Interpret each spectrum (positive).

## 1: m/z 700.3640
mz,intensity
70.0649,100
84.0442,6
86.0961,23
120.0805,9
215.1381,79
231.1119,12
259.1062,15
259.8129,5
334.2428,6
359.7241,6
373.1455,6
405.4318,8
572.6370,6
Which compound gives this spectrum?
C34H50N7O9+; most likely C34H49N7O9 as [M+H]+. No structure assigned. tR 5.0 min.
Candidates for C34H49N7O9 [M+H]+, with the chance of each: CCC(C)C(NC(=O)CNC(=O)CNC(=O)C(Cc1ccccc1)NC(=O)C1CCC(=O)N1)C(=O)N1CCCC1C(=O)NC(C(=O)O)C(C)C (in silico), p=16%; CC(C)CC(NC(=O)CNC(=O)CNC(=O)C(Cc1ccccc1)NC(=O)C1CCC(=O)N1)C(=O)N1CCCC1C(=O)NC(C(=O)O)C(C)C (in silico), p=6%; something else, p=78%
Peak formulas, by exact mass: 334.2428 C14H32N5O4+; 259.1062 C14H15N2O3+; 231.1119 C13H15N2O2+; 215.1381 C10H19N2O3+; 120.0805 C8H10N+; 86.0961 C5H12N+; 84.0442 C4H6NO+; 70.0649 C4H8N+

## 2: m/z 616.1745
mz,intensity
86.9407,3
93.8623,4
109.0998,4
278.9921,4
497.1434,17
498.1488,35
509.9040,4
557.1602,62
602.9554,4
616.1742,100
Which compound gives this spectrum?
Not annotated. tR 6.1 min.

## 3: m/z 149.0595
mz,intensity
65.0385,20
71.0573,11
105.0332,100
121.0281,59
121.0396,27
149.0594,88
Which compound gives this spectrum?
C9H9O2+; most likely C9H8O2 as [M+H]+. No structure assigned. tR 6.8 min.
Candidates for C9H8O2 [M+H]+, with the chance of each: Vinyl benzoate, C=COC(=O)c1ccccc1, p=35%; 6,7-didehydro-3,4-dihydro-2H-benzo[b][1,4]dioxepine, c1ccc2c(c#1)OCCCO2, p=10%; something else, p=55%
Peak formulas, by exact mass: 149.0594 C9H9O2+ (precursor); 121.0281 C7H5O2+ (C2H4 lost); 105.0332 C7H5O+ (C2H4O lost); 65.0385 C5H5+ (C4H4O2 lost)

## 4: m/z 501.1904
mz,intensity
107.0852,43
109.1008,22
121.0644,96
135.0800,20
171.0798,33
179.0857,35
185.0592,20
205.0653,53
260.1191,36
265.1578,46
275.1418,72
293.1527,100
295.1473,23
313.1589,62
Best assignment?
[M+H]+, C25H31F3O5S, CCC(=O)OC1(C(=O)SCF)C(C)CC2C3CC(F)C4=CC(=O)C=CC4(C)C3(F)C(O)CC21C, Fluticasone propionate [level 2] No standard was run, so an isomer is possible. tR 6.9 min.
Peak formulas, by exact mass: 135.0800 C9H11O+; 109.1008 C8H13+

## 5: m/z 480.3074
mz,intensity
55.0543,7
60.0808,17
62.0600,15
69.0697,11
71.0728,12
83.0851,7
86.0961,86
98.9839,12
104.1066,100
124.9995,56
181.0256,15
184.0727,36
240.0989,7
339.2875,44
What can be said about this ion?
The ion is C23H47NO7P+. tR 7.7 min.
Peak formulas, by exact mass: 339.2875 C21H39O3+; 240.0989 C8H19NO5P+; 184.0727 C5H15NO4P+; 181.0256 C5H10O5P+; 124.9995 C2H6O4P+; 104.1066 C5H14NO+; 98.9839 H4O4P+; 86.0961 C5H12N+; 83.0851 C6H11+; 69.0697 C5H9+; 62.0600 C2H8NO+; 60.0808 C3H10N+; 55.0543 C4H7+

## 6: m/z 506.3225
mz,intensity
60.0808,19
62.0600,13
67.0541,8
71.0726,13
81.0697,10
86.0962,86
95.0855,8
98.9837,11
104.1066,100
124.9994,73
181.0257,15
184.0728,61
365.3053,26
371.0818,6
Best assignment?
The ion is C25H49NO7P+. tR 7.9 min.
Peak formulas, by exact mass: 365.3053 C23H41O3+; 184.0728 C5H15NO4P+; 181.0257 C5H10O5P+; 124.9994 C2H6O4P+; 104.1066 C5H14NO+; 98.9837 H4O4P+; 95.0855 C7H11+; 86.0962 C5H12N+; 81.0697 C6H9+; 67.0541 C5H7+; 62.0600 C2H8NO+; 60.0808 C3H10N+

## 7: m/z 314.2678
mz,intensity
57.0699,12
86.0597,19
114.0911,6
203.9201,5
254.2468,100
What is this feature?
C18H36NO3+; most likely C18H35NO3 as [M+H]+. No structure assigned. tR 8.2 min.
Candidates for C18H35NO3 [M+H]+, with the chance of each: [(2S,3R)-2-acetamidotetradecan-3-yl] acetate, CCCCCCCCCCCC(OC(C)=O)C(C)NC(C)=O, p=11%; [4-(dodecylamino)-4-oxobutyl] acetate, CCCCCCCCCCCCNC(=O)CCCOC(C)=O, p=7%; something else, p=82%
Peak formulas, by exact mass: 254.2468 C16H32NO+ (C2H4O2 lost); 114.0911 C6H12NO+; 86.0597 C4H8NO+; 57.0699 C4H9+

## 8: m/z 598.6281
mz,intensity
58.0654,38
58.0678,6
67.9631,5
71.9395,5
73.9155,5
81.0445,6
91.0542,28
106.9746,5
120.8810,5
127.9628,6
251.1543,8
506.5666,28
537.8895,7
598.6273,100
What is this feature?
The ion is C42H80N+. tR 8.8 min.
Candidates for C42H80N [M]+, with the chance of each: benzyl-dimethyl-tritriacontan-17-ylazanium, CCCCCCCCCCCCCCCCC(CCCCCCCCCCCCCCCC)[N+](C)(C)Cc1ccccc1, p=13%; something else, p=87%
Peak formulas, by exact mass: 598.6273 C42H80N+ (precursor); 506.5666 C35H72N+ (C7H8 lost); 91.0542 C7H7+; 58.0654 C3H8N+

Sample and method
Organism or sample type: Homo sapiens
Mass spectrometer: Q Exactive
Clinical group: cystic fibrosis
Treatment: after Trikafta
Study: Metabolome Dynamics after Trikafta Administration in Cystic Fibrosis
